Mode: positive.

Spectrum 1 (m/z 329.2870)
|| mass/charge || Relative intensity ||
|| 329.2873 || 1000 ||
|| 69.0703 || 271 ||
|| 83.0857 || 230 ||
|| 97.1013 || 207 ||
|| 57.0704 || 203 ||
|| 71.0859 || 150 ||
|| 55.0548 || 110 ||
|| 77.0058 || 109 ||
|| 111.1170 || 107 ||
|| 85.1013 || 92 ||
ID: Precursor ion composition C20H41OS+; no structure assigned. Observed at 353 s.
Peak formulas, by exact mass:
- m/z 55.0548 C4H7+
- m/z 57.0704 C4H9+
- m/z 69.0703 C5H9+
- m/z 71.0859 C5H11+
- m/z 77.0058 C2H5OS+
- m/z 83.0857 C6H11+
- m/z 85.1013 C6H13+
- m/z 97.1013 C7H13+
- m/z 111.1170 C8H15+
- m/z 329.2873 precursor

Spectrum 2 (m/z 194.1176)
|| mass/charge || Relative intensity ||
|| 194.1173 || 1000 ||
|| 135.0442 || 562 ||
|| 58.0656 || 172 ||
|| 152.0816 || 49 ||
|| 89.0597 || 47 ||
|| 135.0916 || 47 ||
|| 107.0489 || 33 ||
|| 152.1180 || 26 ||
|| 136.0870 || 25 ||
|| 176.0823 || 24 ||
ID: Ion formula C11H16NO2+; adduct and structure open. Observed at 356 s.
Peak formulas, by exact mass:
- m/z 58.0656 C3H8N+ loss of C8H8O2
- m/z 107.0489 C7H7O+ loss of C4H9NO
- m/z 135.0442 C8H7O2+ loss of C3H9N
- m/z 194.1173 precursor
Possible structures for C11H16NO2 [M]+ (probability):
- (4-carboxyphenyl)methyl-trimethylazanium, C[N+](C)(C)Cc1ccc(C(=O)O)cc1 41%
- none of these 59%

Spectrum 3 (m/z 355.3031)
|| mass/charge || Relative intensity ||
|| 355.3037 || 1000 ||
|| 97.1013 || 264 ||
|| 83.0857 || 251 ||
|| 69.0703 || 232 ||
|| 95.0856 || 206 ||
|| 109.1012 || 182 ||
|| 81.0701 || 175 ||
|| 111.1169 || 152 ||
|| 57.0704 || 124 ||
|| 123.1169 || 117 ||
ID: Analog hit: FA 22:1 | [M+H]+ | delta +15.9772 | +S -O. That gives C22H42OS ([M+H]+). The formula is firmer than the structure. Observed at 358 s.
Peak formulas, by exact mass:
- m/z 57.0704 C4H9+
- m/z 69.0703 C5H9+
- m/z 81.0701 C6H9+
- m/z 83.0857 C6H11+
- m/z 95.0856 C7H11+
- m/z 97.1013 C7H13+
- m/z 109.1012 C8H13+
- m/z 111.1169 C8H15+
- m/z 123.1169 C9H15+
- m/z 355.3037 precursor

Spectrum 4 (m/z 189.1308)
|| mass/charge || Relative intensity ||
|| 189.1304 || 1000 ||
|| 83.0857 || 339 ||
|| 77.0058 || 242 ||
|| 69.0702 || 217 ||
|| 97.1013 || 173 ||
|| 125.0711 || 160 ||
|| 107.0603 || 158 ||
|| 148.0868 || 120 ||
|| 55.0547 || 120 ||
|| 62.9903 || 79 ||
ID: Ion C10H21OS+, likely [M+H]+ of C10H20OS; structure open. Observed at 362 s.
Peak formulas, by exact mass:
- m/z 55.0547 C4H7+ loss of C6H14OS
- m/z 62.9903 CH3OS+ loss of C9H18
- m/z 69.0702 C5H9+ loss of C5H12OS
- m/z 77.0058 C2H5OS+ loss of C8H16
- m/z 83.0857 C6H11+ loss of C4H10OS
- m/z 97.1013 C7H13+ loss of C3H8OS
- m/z 189.1304 precursor

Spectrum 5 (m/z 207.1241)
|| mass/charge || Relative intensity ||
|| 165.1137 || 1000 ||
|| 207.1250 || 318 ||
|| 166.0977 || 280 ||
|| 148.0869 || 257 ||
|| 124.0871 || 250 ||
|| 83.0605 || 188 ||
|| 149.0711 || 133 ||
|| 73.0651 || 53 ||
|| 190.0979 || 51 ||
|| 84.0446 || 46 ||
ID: Ion C10H15N4O+, likely [M+H]+ of C10H14N4O; structure open. Observed at 364 s.
Peak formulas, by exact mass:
- m/z 73.0651 C4H9O+ loss of C6H6N4
- m/z 83.0605 C4H7N2+ loss of C6H8N2O
- m/z 84.0446 C4H6NO+ loss of C6H9N3
- m/z 124.0871 C6H10N3+ loss of C4H5NO
- m/z 148.0869 C8H10N3+ loss of C2H5NO
- m/z 149.0711 C8H9N2O+ loss of C2H6N2
- m/z 165.1137 C8H13N4+ loss of C2H2O
- m/z 166.0977 C8H12N3O+ loss of C2H3N
- m/z 190.0979 C10H12N3O+ loss of NH3
- m/z 207.1250 precursor

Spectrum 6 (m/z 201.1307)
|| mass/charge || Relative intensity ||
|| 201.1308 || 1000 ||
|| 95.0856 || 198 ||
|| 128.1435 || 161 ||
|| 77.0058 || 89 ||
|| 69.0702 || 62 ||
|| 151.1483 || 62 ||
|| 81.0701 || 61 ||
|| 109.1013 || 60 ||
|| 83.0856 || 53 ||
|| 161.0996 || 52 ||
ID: Ion formula C11H21OS+; adduct and structure open. Observed at 369 s.
Peak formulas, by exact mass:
- m/z 69.0702 C5H9+ loss of C6H12OS
- m/z 77.0058 C2H5OS+ loss of C9H16
- m/z 81.0701 C6H9+ loss of C5H12OS
- m/z 83.0856 C6H11+ loss of C5H10OS
- m/z 95.0856 C7H11+ loss of C4H10OS
- m/z 109.1013 C8H13+ loss of C3H8OS
- m/z 151.1483 C11H19+ loss of H2OS
- m/z 161.0996 C8H17OS+ loss of C3H4
- m/z 201.1308 precursor

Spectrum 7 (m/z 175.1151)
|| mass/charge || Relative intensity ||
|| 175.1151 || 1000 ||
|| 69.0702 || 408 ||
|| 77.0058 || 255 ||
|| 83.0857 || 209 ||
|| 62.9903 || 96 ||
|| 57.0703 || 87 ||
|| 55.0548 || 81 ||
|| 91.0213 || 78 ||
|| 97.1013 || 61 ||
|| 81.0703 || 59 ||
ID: Ion formula C9H19OS+; adduct and structure open. Observed at 369 s.
Peak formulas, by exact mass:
- m/z 55.0548 C4H7+ loss of C5H12OS
- m/z 57.0703 C4H9+ loss of C5H10OS
- m/z 62.9903 CH3OS+ loss of C8H16
- m/z 69.0702 C5H9+ loss of C4H10OS
- m/z 77.0058 C2H5OS+ loss of C7H14
- m/z 81.0703 C6H9+ loss of C3H10OS
- m/z 83.0857 C6H11+ loss of C3H8OS
- m/z 91.0213 C3H7OS+ loss of C6H12
- m/z 97.1013 C7H13+ loss of C2H6OS
- m/z 175.1151 precursor

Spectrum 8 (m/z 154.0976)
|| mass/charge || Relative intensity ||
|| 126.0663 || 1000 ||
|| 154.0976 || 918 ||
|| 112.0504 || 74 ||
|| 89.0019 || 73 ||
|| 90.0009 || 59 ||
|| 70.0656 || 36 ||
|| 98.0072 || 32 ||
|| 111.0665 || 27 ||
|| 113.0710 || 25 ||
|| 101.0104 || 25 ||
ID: Ion formula C7H12N3O+; adduct and structure open. Observed at 373 s.
Peak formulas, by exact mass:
- m/z 112.0504 C4H6N3O+ loss of C3H6
- m/z 126.0663 C5H8N3O+ loss of C2H4
- m/z 154.0976 precursor

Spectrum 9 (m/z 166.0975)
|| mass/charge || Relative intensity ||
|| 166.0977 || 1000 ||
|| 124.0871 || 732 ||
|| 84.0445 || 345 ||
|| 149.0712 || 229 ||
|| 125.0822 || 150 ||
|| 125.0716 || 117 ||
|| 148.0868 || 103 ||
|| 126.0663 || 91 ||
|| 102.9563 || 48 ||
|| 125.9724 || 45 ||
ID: Ion formula C8H12N3O+; adduct and structure open. Observed at 376 s.
Peak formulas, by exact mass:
- m/z 84.0445 C4H6NO+ loss of C4H6N2
- m/z 124.0871 C6H10N3+ loss of C2H2O
- m/z 125.0716 C6H9N2O+ loss of C2H3N
- m/z 126.0663 C5H8N3O+ loss of C3H4
- m/z 148.0868 C8H10N3+ loss of H2O
- m/z 149.0712 C8H9N2O+ loss of NH3
- m/z 166.0977 precursor

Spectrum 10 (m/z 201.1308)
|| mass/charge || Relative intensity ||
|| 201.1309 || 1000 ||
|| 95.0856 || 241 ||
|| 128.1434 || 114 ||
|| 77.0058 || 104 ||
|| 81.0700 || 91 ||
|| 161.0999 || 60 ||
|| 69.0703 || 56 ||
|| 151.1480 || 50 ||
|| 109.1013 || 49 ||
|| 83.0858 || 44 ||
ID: Ion formula C11H21OS+; adduct and structure open. Observed at 383 s.
Peak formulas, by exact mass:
- m/z 69.0703 C5H9+ loss of C6H12OS
- m/z 77.0058 C2H5OS+ loss of C9H16
- m/z 81.0700 C6H9+ loss of C5H12OS
- m/z 83.0858 C6H11+ loss of C5H10OS
- m/z 95.0856 C7H11+ loss of C4H10OS
- m/z 109.1013 C8H13+ loss of C3H8OS
- m/z 151.1480 C11H19+ loss of H2OS
- m/z 161.0999 C8H17OS+ loss of C3H4
- m/z 201.1309 precursor

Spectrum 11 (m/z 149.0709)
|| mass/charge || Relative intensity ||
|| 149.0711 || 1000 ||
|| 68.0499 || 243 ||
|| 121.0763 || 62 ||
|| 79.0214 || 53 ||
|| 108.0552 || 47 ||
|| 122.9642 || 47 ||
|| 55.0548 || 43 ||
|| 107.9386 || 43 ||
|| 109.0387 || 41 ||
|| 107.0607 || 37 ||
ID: Ion formula C8H9N2O+; adduct and structure open. Observed at 385 s.
Peak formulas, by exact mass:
- m/z 55.0548 C4H7+ loss of C4H2N2O
- m/z 68.0499 C4H6N+ loss of C4H3NO
- m/z 107.0607 C6H7N2+ loss of C2H2O
- m/z 121.0763 C7H9N2+ loss of CO
- m/z 149.0711 precursor

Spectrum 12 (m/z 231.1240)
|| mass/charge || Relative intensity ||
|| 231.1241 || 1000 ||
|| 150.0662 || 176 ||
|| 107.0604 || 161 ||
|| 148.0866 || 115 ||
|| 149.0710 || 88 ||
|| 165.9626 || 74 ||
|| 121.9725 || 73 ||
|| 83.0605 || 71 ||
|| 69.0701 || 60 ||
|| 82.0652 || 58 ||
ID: Ion C12H15N4O+, likely [M+H]+ of C12H14N4O; structure open. Observed at 391 s.
Peak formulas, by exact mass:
- m/z 69.0701 C5H9+ loss of C7H6N4O
- m/z 82.0652 C5H8N+ loss of C7H7N3O
- m/z 83.0605 C4H7N2+ loss of C8H8N2O
- m/z 107.0604 C6H7N2+ loss of C6H8N2O
- m/z 148.0866 C8H10N3+ loss of C4H5NO
- m/z 149.0710 C8H9N2O+ loss of C4H6N2
- m/z 150.0662 C7H8N3O+ loss of C5H7N
- m/z 231.1241 precursor
Possible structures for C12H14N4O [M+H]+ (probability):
- Cc1cc(-n2c(C)nc(C)cc2=O)nc(C)n1 (in silico) 6%
- Cc1cc(N2N=C(C3CC3)CC2=O)nc(C)n1 4%
- none of these 90%

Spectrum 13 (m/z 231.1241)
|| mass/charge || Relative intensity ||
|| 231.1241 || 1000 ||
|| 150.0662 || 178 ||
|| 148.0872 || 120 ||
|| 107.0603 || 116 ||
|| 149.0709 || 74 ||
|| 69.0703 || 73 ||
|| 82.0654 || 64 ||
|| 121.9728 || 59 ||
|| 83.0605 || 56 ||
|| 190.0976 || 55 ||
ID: Ion formula C12H15N4O+; adduct and structure open. Observed at 402 s.
Peak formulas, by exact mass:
- m/z 69.0703 C5H9+ loss of C7H6N4O
- m/z 82.0654 C5H8N+ loss of C7H7N3O
- m/z 83.0605 C4H7N2+ loss of C8H8N2O
- m/z 107.0603 C6H7N2+ loss of C6H8N2O
- m/z 148.0872 C8H10N3+ loss of C4H5NO
- m/z 149.0709 C8H9N2O+ loss of C4H6N2
- m/z 150.0662 C7H8N3O+ loss of C5H7N
- m/z 190.0976 C10H12N3O+ loss of C2H3N
- m/z 231.1241 precursor

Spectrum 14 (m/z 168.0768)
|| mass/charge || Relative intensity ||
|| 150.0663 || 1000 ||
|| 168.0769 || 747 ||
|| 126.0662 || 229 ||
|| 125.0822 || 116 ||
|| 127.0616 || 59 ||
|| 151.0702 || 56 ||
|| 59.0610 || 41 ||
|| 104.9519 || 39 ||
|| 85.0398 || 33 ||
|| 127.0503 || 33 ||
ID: Ion C7H10N3O2+, likely [M+H]+ of C7H9N3O2; structure open. Observed at 403 s.
Peak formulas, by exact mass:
- m/z 59.0610 C2H7N2+ loss of C5H3NO2
- m/z 126.0662 C5H8N3O+ loss of C2H2O
- m/z 150.0663 C7H8N3O+ loss of H2O
- m/z 168.0769 precursor
Possible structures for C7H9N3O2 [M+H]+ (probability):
- N-(6-methoxypyrimidin-4-yl)acetamide, COc1cc(NC(C)=O)ncn1 6%
- CC(=O)c1c(N)nc(C)[nH]c1=O (in silico) 4%
- N-(2-methyl-6-oxo-1H-pyrimidin-4-yl)acetamide, CC(=O)Nc1cc(=O)[nH]c(C)n1 (in silico) 3%
- none of these 87%

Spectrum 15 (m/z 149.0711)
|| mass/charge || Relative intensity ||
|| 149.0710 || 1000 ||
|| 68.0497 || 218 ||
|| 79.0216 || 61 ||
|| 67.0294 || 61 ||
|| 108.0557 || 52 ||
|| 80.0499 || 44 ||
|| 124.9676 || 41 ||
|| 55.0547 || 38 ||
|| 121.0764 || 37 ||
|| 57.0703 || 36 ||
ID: Ion formula C8H9N2O+; adduct and structure open. Observed at 405 s.
Peak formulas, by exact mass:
- m/z 55.0547 C4H7+ loss of C4H2N2O
- m/z 67.0294 C3H3N2+ loss of C5H6O
- m/z 68.0497 C4H6N+ loss of C4H3NO
- m/z 80.0499 C5H6N+ loss of C3H3NO
- m/z 121.0764 C7H9N2+ loss of CO
- m/z 149.0710 precursor

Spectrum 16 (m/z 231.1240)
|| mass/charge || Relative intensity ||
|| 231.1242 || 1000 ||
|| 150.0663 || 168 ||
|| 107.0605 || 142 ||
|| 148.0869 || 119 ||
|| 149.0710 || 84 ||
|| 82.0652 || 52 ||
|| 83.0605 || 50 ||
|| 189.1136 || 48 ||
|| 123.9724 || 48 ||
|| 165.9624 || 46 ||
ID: Ion C12H15N4O+, likely [M+H]+ of C12H14N4O; structure open. Observed at 412 s.
Peak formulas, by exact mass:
- m/z 82.0652 C5H8N+ loss of C7H7N3O
- m/z 83.0605 C4H7N2+ loss of C8H8N2O
- m/z 107.0605 C6H7N2+ loss of C6H8N2O
- m/z 148.0869 C8H10N3+ loss of C4H5NO
- m/z 149.0710 C8H9N2O+ loss of C4H6N2
- m/z 150.0663 C7H8N3O+ loss of C5H7N
- m/z 189.1136 C10H13N4+ loss of C2H2O
- m/z 231.1242 precursor
Possible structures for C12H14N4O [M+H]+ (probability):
- Cc1cc(-n2c(C)nc(C)cc2=O)nc(C)n1 (in silico) 6%
- Cc1cc(N2N=C(C3CC3)CC2=O)nc(C)n1 4%
- none of these 90%

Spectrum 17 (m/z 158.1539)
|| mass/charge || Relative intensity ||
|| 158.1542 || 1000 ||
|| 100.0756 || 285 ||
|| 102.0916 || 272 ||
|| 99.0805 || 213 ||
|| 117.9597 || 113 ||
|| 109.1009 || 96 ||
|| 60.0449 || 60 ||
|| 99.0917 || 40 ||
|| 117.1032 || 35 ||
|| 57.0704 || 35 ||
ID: Ion C9H20NO+, likely [M+H]+ of C9H19NO; structure open. Observed at 417 s.
Peak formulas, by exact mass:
- m/z 57.0704 C4H9+ loss of C5H11NO
- m/z 60.0449 C2H6NO+ loss of C7H14
- m/z 99.0805 C6H11O+ loss of C3H9N
- m/z 100.0756 C5H10NO+ loss of C4H10
- m/z 102.0916 C5H12NO+ loss of C4H8
- m/z 109.1009 C8H13+ loss of CH7NO
- m/z 158.1542 precursor
Possible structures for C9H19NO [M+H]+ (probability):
- N,N-dibutylformamide, CCCCN(C=O)CCCC 8%
- N-heptylacetamide, CCCCCCCNC(C)=O 5%
- 3-methyl-N-propylpentanamide, CCCNC(=O)CC(C)CC 5%
- none of these 82%

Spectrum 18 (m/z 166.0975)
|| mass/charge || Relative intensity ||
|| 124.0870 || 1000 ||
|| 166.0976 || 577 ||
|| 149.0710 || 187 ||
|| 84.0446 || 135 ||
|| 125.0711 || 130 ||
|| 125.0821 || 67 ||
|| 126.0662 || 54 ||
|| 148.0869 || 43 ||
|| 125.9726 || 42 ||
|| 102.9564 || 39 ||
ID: Ion formula C8H12N3O+; adduct and structure open. Observed at 417 s.
Peak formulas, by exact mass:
- m/z 84.0446 C4H6NO+ loss of C4H6N2
- m/z 124.0870 C6H10N3+ loss of C2H2O
- m/z 125.0711 C6H9N2O+ loss of C2H3N
- m/z 126.0662 C5H8N3O+ loss of C3H4
- m/z 148.0869 C8H10N3+ loss of H2O
- m/z 149.0710 C8H9N2O+ loss of NH3
- m/z 166.0976 precursor

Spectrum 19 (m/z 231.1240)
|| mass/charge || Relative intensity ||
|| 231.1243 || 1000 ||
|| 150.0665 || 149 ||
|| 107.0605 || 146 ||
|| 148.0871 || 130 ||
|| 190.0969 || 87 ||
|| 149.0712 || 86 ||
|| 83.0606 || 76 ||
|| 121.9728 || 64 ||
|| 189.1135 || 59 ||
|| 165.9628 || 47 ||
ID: Ion formula C12H15N4O+; adduct and structure open. Observed at 422 s.
Peak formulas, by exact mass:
- m/z 83.0606 C4H7N2+ loss of C8H8N2O
- m/z 107.0605 C6H7N2+ loss of C6H8N2O
- m/z 148.0871 C8H10N3+ loss of C4H5NO
- m/z 149.0712 C8H9N2O+ loss of C4H6N2
- m/z 150.0665 C7H8N3O+ loss of C5H7N
- m/z 189.1135 C10H13N4+ loss of C2H2O
- m/z 190.0969 C10H12N3O+ loss of C2H3N
- m/z 231.1243 precursor

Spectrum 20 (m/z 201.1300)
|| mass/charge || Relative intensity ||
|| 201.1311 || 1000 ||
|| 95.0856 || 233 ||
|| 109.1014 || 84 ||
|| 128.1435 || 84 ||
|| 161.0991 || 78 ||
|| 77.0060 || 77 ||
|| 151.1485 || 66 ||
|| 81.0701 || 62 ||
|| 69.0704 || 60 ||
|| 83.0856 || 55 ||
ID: Ion formula C11H21OS+; adduct and structure open. Observed at 427 s.
Peak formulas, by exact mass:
- m/z 69.0704 C5H9+ loss of C6H12OS
- m/z 77.0060 C2H5OS+ loss of C9H16
- m/z 81.0701 C6H9+ loss of C5H12OS
- m/z 83.0856 C6H11+ loss of C5H10OS
- m/z 95.0856 C7H11+ loss of C4H10OS
- m/z 109.1014 C8H13+ loss of C3H8OS
- m/z 151.1485 C11H19+ loss of H2OS
- m/z 161.0991 C8H17OS+ loss of C3H4
- m/z 201.1311 precursor

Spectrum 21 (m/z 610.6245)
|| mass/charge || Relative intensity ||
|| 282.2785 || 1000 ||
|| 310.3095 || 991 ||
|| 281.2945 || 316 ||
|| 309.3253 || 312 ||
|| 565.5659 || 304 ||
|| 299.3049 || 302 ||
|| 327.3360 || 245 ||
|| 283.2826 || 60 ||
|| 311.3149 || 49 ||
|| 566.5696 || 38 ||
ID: Ion formula C38H80N3O2+; adduct and structure open. This ion alone may not settle the call. Observed at 427 s.
Peak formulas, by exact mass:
- m/z 281.2945 C18H37N2+
- m/z 282.2785 C18H36NO+
- m/z 299.3049 C18H39N2O+
- m/z 309.3253 C20H41N2+
- m/z 310.3095 C20H40NO+
- m/z 327.3360 C20H43N2O+
- m/z 565.5659 C36H73N2O2+ loss of C2H7N

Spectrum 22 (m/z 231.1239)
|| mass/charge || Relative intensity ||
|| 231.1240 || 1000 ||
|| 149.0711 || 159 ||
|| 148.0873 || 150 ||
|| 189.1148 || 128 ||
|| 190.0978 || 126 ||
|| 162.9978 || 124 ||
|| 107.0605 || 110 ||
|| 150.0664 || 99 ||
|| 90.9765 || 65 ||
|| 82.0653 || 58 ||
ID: Ion formula C12H15N4O+; adduct and structure open. Observed at 433 s.
Peak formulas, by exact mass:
- m/z 82.0653 C5H8N+ loss of C7H7N3O
- m/z 107.0605 C6H7N2+ loss of C6H8N2O
- m/z 148.0873 C8H10N3+ loss of C4H5NO
- m/z 149.0711 C8H9N2O+ loss of C4H6N2
- m/z 150.0664 C7H8N3O+ loss of C5H7N
- m/z 190.0978 C10H12N3O+ loss of C2H3N
- m/z 231.1240 precursor

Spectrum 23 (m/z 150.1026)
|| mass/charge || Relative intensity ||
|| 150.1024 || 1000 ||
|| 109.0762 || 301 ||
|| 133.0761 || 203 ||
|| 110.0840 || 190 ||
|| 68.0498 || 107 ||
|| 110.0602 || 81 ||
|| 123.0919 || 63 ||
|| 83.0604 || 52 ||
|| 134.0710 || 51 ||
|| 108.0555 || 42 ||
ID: Ion formula C8H12N3+; adduct and structure open. Observed at 434 s.
Peak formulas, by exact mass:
- m/z 68.0498 C4H6N+ loss of C4H6N2
- m/z 83.0604 C4H7N2+ loss of C4H5N
- m/z 108.0555 C5H6N3+ loss of C3H6
- m/z 109.0762 C6H9N2+ loss of C2H3N
- m/z 123.0919 C7H11N2+ loss of HCN
- m/z 133.0761 C8H9N2+ loss of NH3
- m/z 134.0710 C7H8N3+ loss of CH4
- m/z 150.1024 precursor

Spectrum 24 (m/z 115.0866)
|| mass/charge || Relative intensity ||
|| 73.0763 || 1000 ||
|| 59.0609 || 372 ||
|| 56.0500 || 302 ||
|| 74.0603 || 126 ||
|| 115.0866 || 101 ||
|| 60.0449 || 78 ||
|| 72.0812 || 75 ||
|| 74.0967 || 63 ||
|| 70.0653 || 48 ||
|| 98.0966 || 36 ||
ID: Ion C5H11N2O+, likely [M+H]+ of C5H10N2O; structure open. Observed at 434 s.
Peak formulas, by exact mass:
- m/z 56.0500 C3H6N+ loss of C2H5NO
- m/z 59.0609 C2H7N2+ loss of C3H4O
- m/z 60.0449 C2H6NO+ loss of C3H5N
- m/z 70.0653 C4H8N+ loss of CH3NO
- m/z 72.0812 C4H10N+ loss of HNCO
- m/z 73.0763 C3H9N2+ loss of C2H2O
- m/z 74.0603 C3H8NO+ loss of C2H3N
- m/z 115.0866 precursor
Possible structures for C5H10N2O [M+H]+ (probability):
- N-(1-aminopropylidene)acetamide, CCC(N)=NC(C)=O 11%
- N-ethanimidoyl-N-methylacetamide, CC(=N)N(C)C(C)=O 5%
- none of these 84%

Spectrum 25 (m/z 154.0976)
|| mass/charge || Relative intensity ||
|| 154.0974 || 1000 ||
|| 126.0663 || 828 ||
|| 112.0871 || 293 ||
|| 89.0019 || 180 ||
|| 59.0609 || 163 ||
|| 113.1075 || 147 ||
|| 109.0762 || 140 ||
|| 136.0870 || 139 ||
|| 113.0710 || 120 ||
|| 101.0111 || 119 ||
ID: Ion C7H12N3O+, likely [M+H]+ of C7H11N3O; structure open. Observed at 437 s.
Peak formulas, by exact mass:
- m/z 59.0609 C2H7N2+ loss of C5H5NO
- m/z 109.0762 C6H9N2+ loss of CH3NO
- m/z 112.0871 C5H10N3+ loss of C2H2O
- m/z 113.0710 C5H9N2O+ loss of C2H3N
- m/z 126.0663 C5H8N3O+ loss of C2H4
- m/z 136.0870 C7H10N3+ loss of H2O
- m/z 154.0974 precursor
Possible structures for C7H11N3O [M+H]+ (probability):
- N-Acetylhistamine, CC(=O)NCCc1c[nH]cn1 34%
- none of these 66%

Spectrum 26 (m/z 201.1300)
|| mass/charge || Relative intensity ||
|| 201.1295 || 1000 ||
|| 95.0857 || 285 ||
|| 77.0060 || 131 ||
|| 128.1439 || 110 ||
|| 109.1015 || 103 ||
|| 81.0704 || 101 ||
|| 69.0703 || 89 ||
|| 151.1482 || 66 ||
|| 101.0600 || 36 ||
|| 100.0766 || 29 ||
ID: Ion formula C11H21OS+; adduct and structure open. Observed at 439 s.
Peak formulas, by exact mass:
- m/z 69.0703 C5H9+ loss of C6H12OS
- m/z 77.0060 C2H5OS+ loss of C9H16
- m/z 81.0704 C6H9+ loss of C5H12OS
- m/z 95.0857 C7H11+ loss of C4H10OS
- m/z 109.1015 C8H13+ loss of C3H8OS
- m/z 151.1482 C11H19+ loss of H2OS
- m/z 201.1295 precursor

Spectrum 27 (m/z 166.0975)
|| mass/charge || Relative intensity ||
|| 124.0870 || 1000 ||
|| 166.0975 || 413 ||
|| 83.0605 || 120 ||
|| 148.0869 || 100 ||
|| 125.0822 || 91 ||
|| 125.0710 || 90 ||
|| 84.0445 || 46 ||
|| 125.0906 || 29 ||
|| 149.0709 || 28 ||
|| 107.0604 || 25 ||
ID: Ion C8H12N3O+, likely [M+H]+ of C8H11N3O; structure open. Observed at 449 s.
Peak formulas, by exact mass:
- m/z 83.0605 C4H7N2+ loss of C4H5NO
- m/z 84.0445 C4H6NO+ loss of C4H6N2
- m/z 124.0870 C6H10N3+ loss of C2H2O
- m/z 125.0710 C6H9N2O+ loss of C2H3N
- m/z 148.0869 C8H10N3+ loss of H2O
- m/z 166.0975 precursor
Possible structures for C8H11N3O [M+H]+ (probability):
- N-(2,5-dimethylpyrimidin-4-yl)acetamide, CC(=O)Nc1nc(C)ncc1C (in silico) 9%
- CC(=O)Nc1cnc(C)nc1C (in silico) 4%
- CC(=O)Nc1nc(C)cnc1C (in silico) 4%
- none of these 83%

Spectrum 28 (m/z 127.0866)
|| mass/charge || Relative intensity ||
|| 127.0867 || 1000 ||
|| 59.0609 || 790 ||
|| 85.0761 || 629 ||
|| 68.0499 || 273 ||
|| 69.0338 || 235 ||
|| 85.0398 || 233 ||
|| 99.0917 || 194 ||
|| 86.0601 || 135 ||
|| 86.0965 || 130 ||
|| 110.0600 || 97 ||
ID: Ion C6H11N2O+, likely [M+H]+ of C6H10N2O; structure open. Observed at 449 s.
Peak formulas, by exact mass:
- m/z 59.0609 C2H7N2+ loss of C4H4O
- m/z 68.0499 C4H6N+ loss of C2H5NO
- m/z 69.0338 C4H5O+ loss of C2H6N2
- m/z 85.0398 C3H5N2O+ loss of C3H6
- m/z 85.0761 C4H9N2+ loss of C2H2O
- m/z 86.0601 C4H8NO+ loss of C2H3N
- m/z 99.0917 C5H11N2+ loss of CO
- m/z 110.0600 C6H8NO+ loss of NH3
- m/z 127.0867 precursor
Possible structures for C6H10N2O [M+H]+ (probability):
- 2,4-dimethyl-4,5-dihydro-1H-pyrimidin-6-one, CC1=NC(C)CC(=O)N1 45%
- 2-methyl-1,4,5,6-tetrahydro-1,3-diazepin-7-one, CC1=NCCCC(=O)N1 6%
- none of these 49%

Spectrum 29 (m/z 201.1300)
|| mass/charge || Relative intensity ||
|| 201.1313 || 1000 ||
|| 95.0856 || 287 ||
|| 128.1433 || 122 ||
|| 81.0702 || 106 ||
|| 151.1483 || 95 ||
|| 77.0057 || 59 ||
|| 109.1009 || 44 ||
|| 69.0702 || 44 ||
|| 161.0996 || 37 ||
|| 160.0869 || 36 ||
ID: Ion formula C11H21OS+; adduct and structure open. Observed at 449 s.
Peak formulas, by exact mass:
- m/z 69.0702 C5H9+ loss of C6H12OS
- m/z 77.0057 C2H5OS+ loss of C9H16
- m/z 81.0702 C6H9+ loss of C5H12OS
- m/z 95.0856 C7H11+ loss of C4H10OS
- m/z 109.1009 C8H13+ loss of C3H8OS
- m/z 151.1483 C11H19+ loss of H2OS
- m/z 161.0996 C8H17OS+ loss of C3H4
- m/z 201.1313 precursor

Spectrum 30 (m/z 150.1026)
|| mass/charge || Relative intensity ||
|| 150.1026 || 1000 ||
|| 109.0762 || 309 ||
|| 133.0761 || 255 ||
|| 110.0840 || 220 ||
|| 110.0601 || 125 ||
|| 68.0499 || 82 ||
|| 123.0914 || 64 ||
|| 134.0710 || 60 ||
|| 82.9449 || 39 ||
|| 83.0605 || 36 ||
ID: Ion formula C8H12N3+; adduct and structure open. Observed at 455 s.
Peak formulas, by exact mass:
- m/z 68.0499 C4H6N+ loss of C4H6N2
- m/z 83.0605 C4H7N2+ loss of C4H5N
- m/z 109.0762 C6H9N2+ loss of C2H3N
- m/z 123.0914 C7H11N2+ loss of HCN
- m/z 133.0761 C8H9N2+ loss of NH3
- m/z 134.0710 C7H8N3+ loss of CH4
- m/z 150.1026 precursor

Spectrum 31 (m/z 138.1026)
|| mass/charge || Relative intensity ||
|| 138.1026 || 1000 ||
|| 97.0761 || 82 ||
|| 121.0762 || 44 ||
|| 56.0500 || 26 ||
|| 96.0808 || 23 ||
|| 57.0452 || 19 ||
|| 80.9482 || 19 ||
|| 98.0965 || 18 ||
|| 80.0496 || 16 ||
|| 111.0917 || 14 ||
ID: Ion formula C7H12N3+; adduct and structure open. Observed at 458 s.
Peak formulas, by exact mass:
- m/z 56.0500 C3H6N+ loss of C4H6N2
- m/z 57.0452 C2H5N2+ loss of C5H7N
- m/z 80.0496 C5H6N+ loss of C2H6N2
- m/z 96.0808 C6H10N+ loss of CH2N2
- m/z 97.0761 C5H9N2+ loss of C2H3N
- m/z 98.0965 C6H12N+ loss of CN2
- m/z 111.0917 C6H11N2+ loss of HCN
- m/z 121.0762 C7H9N2+ loss of NH3
- m/z 138.1026 precursor

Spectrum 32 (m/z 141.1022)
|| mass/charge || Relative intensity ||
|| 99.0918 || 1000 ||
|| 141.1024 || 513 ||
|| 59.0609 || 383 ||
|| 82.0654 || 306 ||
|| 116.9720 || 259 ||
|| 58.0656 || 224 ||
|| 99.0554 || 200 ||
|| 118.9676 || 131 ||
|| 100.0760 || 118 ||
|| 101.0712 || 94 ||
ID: Ion formula C7H13N2O+; adduct and structure open. Observed at 458 s.
Peak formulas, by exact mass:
- m/z 58.0656 C3H8N+ loss of C4H5NO
- m/z 59.0609 C2H7N2+ loss of C5H6O
- m/z 82.0654 C5H8N+ loss of C2H5NO
- m/z 99.0554 C4H7N2O+ loss of C3H6
- m/z 99.0918 C5H11N2+ loss of C2H2O
- m/z 100.0760 C5H10NO+ loss of C2H3N
- m/z 101.0712 C4H9N2O+ loss of C3H4
- m/z 141.1024 precursor

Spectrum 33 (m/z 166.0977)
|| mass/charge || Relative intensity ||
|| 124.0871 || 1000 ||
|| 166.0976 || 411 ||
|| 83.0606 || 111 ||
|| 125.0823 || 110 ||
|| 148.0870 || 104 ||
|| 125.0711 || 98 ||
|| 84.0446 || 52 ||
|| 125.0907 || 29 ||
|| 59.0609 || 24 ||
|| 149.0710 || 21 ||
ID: Ion formula C8H12N3O+; adduct and structure open. Observed at 459 s.
Peak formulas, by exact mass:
- m/z 83.0606 C4H7N2+ loss of C4H5NO
- m/z 84.0446 C4H6NO+ loss of C4H6N2
- m/z 124.0871 C6H10N3+ loss of C2H2O
- m/z 125.0711 C6H9N2O+ loss of C2H3N
- m/z 148.0870 C8H10N3+ loss of H2O
- m/z 166.0976 precursor

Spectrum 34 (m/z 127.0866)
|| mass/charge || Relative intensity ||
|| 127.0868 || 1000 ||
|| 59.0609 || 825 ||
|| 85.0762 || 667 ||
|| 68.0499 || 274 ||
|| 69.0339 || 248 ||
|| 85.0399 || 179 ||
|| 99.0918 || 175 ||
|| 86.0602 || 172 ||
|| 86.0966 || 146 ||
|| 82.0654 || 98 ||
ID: Ion formula C6H11N2O+; adduct and structure open. Observed at 459 s.
Peak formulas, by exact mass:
- m/z 59.0609 C2H7N2+ loss of C4H4O
- m/z 68.0499 C4H6N+ loss of C2H5NO
- m/z 69.0339 C4H5O+ loss of C2H6N2
- m/z 82.0654 C5H8N+ loss of CH3NO
- m/z 85.0399 C3H5N2O+ loss of C3H6
- m/z 85.0762 C4H9N2+ loss of C2H2O
- m/z 86.0602 C4H8NO+ loss of C2H3N
- m/z 99.0918 C5H11N2+ loss of CO
- m/z 127.0868 precursor

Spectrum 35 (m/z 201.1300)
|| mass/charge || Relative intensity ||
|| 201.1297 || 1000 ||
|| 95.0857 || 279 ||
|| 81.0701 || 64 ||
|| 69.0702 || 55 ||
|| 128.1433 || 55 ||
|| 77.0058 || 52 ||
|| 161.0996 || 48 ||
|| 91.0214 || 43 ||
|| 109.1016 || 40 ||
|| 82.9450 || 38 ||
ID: Ion formula C11H21OS+; adduct and structure open. Observed at 460 s.
Peak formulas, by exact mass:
- m/z 69.0702 C5H9+ loss of C6H12OS
- m/z 77.0058 C2H5OS+ loss of C9H16
- m/z 81.0701 C6H9+ loss of C5H12OS
- m/z 91.0214 C3H7OS+ loss of C8H14
- m/z 95.0857 C7H11+ loss of C4H10OS
- m/z 109.1016 C8H13+ loss of C3H8OS
- m/z 161.0996 C8H17OS+ loss of C3H4
- m/z 201.1297 precursor

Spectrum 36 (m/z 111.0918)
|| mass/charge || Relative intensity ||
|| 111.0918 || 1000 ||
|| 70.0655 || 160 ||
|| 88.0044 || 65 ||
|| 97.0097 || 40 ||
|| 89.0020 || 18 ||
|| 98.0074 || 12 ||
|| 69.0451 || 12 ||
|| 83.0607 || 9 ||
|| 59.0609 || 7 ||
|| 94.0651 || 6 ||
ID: Ion formula C6H11N2+; adduct and structure open. Observed at 462 s.
Peak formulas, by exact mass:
- m/z 59.0609 C2H7N2+ loss of C4H4
- m/z 69.0451 C3H5N2+ loss of C3H6
- m/z 70.0655 C4H8N+ loss of C2H3N
- m/z 83.0607 C4H7N2+ loss of C2H4
- m/z 111.0918 precursor

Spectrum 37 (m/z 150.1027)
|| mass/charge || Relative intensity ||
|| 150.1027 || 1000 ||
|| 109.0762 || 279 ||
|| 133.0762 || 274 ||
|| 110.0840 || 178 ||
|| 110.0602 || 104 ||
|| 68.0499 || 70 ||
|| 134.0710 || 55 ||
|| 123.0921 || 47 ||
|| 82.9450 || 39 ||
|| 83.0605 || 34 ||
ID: Ion formula C8H12N3+; adduct and structure open. Observed at 465 s.
Peak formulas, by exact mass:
- m/z 68.0499 C4H6N+ loss of C4H6N2
- m/z 83.0605 C4H7N2+ loss of C4H5N
- m/z 109.0762 C6H9N2+ loss of C2H3N
- m/z 123.0921 C7H11N2+ loss of HCN
- m/z 133.0762 C8H9N2+ loss of NH3
- m/z 134.0710 C7H8N3+ loss of CH4
- m/z 150.1027 precursor

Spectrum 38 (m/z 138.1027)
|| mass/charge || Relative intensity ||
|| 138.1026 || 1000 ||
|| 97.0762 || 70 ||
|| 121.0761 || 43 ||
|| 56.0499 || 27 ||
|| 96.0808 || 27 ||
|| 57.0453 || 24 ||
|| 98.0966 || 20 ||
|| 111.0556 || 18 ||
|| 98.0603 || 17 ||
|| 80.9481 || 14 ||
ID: Ion formula C7H12N3+; adduct and structure open. Observed at 469 s.
Peak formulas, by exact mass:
- m/z 56.0499 C3H6N+ loss of C4H6N2
- m/z 57.0453 C2H5N2+ loss of C5H7N
- m/z 96.0808 C6H10N+ loss of CH2N2
- m/z 97.0762 C5H9N2+ loss of C2H3N
- m/z 98.0966 C6H12N+ loss of CN2
- m/z 121.0761 C7H9N2+ loss of NH3
- m/z 138.1026 precursor

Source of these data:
Source given for the study: environmental samples
MS platform: Q Exactive
Preparation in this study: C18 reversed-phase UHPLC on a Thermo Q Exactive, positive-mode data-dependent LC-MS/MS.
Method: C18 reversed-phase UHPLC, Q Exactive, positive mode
Study: EMP 500 Metabolomics
Repository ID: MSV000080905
